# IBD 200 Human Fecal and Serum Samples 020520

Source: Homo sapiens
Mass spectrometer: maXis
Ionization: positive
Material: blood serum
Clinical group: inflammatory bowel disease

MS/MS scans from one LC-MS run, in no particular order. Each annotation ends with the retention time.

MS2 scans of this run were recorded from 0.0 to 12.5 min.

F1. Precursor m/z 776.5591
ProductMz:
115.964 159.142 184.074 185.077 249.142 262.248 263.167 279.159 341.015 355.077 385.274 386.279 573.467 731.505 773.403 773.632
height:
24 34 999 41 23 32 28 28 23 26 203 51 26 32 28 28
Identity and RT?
Ion formula C45H79NO7P+; adduct and structure open. Class: Glycerophospholipids. (p = 0.97). RT = 10.5 min.
Peaks: 184.074 C5H15NO4P+

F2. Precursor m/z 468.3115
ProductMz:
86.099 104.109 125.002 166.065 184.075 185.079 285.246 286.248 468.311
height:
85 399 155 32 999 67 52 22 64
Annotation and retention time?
LPC 14:0, C22H46NO7P, [M+H]+ (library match). Belongs to lysophosphatidylcholine. RT = 5.9 min.
Peaks: 468.311 C22H47NO7P+ precursor | 184.075 C12H10NO+ | 166.065 C12H8N+

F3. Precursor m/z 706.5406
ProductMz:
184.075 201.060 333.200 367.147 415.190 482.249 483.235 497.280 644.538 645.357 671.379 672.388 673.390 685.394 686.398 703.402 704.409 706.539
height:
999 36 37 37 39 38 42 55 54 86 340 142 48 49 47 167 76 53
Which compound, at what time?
Lipid: PC 30:0 (C38H76NO8P, [M+H]+). RT = 10.4 min.
Peaks: 706.539 C38H77NO8P+ precursor | 644.538 C37H75NO5P+ (loss of CH2O3)

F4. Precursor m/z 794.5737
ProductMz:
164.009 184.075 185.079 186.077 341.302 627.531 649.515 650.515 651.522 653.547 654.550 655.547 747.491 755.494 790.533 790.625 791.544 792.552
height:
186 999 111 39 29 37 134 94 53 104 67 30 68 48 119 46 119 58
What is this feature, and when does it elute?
Ion formula C45H81NO8P+; adduct and structure open. Class: Glycerophospholipids. (p = 0.99). RT = 10.1 min.
Peaks: 184.075 C5H15NO4P+

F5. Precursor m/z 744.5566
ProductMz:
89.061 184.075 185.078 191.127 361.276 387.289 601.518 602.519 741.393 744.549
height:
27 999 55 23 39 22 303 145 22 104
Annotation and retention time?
Level 4: C41H79NO8P+. RT = 9.3 min.
Peaks: 744.549 C41H79NO8P+ precursor | 601.518 C39H69O4+

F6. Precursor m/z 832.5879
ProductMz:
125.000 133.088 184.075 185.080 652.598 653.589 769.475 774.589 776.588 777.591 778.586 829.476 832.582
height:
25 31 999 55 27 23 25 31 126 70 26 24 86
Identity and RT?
Level 3: PC 40:7 | C48H82NO8P | [M+H]+. RT = 9.0 min

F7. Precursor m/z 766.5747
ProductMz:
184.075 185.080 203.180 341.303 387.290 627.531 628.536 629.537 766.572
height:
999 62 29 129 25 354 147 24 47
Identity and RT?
[M+H]+ of PC O-36:5, C44H80NO7P (rule-based lipid annotation). Sum composition; the individual chains are not resolved. RT = 9.8 min.
Peaks: 766.572 C44H81NO7P+ precursor | 184.075 C5H15NO4P+

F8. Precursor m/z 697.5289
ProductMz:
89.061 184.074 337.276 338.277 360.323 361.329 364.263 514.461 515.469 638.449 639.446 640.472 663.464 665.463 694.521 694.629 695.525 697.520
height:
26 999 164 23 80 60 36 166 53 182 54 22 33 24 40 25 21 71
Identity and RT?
Ion formula C37H75N2NaO6P+; adduct and structure open. (p = 0.95). RT = 9.3 min.
Peaks: 697.520 C37H75N2NaO6P+ precursor | 639.446 C33H65N2NaO6P+ (loss of C4H10) | 360.323 C22H43NNaO+

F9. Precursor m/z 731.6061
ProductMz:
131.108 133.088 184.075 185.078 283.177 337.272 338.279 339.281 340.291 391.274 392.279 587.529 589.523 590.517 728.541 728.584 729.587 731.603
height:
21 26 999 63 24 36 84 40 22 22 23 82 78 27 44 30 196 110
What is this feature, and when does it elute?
[M+H]+ of SM 36:1;O2, C41H83N2O6P (rule-based lipid annotation). RT = 9.5 min.
Peaks: 731.603 C41H84N2O6P+ precursor | 184.075 C12H10NO+

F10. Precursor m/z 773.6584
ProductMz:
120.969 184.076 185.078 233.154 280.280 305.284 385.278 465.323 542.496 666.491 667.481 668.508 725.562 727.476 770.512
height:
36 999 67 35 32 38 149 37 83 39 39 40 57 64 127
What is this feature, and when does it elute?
[M+H]+ of SM 39:1;O2, C44H89N2O6P. (p = 1.00). RT = 8.2 min.
Peaks: 184.076 C12H10NO+

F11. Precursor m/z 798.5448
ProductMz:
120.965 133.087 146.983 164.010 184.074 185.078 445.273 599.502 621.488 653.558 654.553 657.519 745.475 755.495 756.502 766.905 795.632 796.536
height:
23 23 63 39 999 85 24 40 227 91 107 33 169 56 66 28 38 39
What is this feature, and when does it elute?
Ion formula C45H78NNaO7P+; adduct and structure open. Class: Glycerophospholipids. This ion alone may not settle the call. (p = 0.96). RT = 10.2 min

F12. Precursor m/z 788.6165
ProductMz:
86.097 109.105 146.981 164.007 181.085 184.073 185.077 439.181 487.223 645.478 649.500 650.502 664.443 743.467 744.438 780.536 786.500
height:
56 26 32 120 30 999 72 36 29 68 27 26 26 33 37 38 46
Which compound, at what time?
C44H87NO8P+; most likely C44H86NO8P as [M+H]+. No structure assigned. Class: Glycerophospholipids. (p = 0.92). RT = 12.1 min.
Peaks: 184.073 C5H15NO4P+ | 86.097 C5H12N+

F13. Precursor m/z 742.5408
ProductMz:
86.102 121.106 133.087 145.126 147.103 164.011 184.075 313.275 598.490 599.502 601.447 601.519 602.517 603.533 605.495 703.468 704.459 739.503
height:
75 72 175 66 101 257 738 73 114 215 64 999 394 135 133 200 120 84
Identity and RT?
Ion formula C41H77NO8P+; adduct and structure open. Class: Glycerophospholipids. (p = 0.99). RT = 8.8 min.
Peaks: 603.533 C39H71O4+ | 602.517 C38H68NO4+ | 601.519 C39H69O4+ | 599.502 C39H67O4+ | 313.275 C19H37O3+ | 184.075 C12H10NO+ | 164.011 C4H7NO4P+

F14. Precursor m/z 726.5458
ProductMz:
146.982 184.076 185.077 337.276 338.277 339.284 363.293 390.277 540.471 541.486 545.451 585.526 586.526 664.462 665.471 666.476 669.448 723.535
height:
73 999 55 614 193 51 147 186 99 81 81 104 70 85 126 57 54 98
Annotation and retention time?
Ion formula C41H77NO7P+; adduct and structure open. Class: Glycerophospholipids. (p = 0.98). RT = 9.7 min.
Peaks: 585.526 C39H69O3+ | 390.277 C20H41NO4P+ | 363.293 C26H37N+• | 337.276 C21H37O3+ | 184.076 C12H10NO+

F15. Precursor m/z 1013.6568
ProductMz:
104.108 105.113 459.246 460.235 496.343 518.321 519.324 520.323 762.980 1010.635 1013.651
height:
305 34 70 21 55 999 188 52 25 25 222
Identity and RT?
Ion formula C48H100N2NaO14P2+; adduct and structure open. Class: Glycerophospholipids. (p = 0.99). RT = 6.5 min.
Peaks: 1013.651 C48H100N2NaO14P2+ precursor | 104.108 C5H14NO+

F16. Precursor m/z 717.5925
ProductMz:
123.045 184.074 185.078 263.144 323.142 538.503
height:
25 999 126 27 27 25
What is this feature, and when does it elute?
[M+H]+ of SM 35:1;O2, C40H81N2O6P (rule-based lipid annotation). RT = 9.9 min.
Peaks: 184.074 C5H15NO4P+
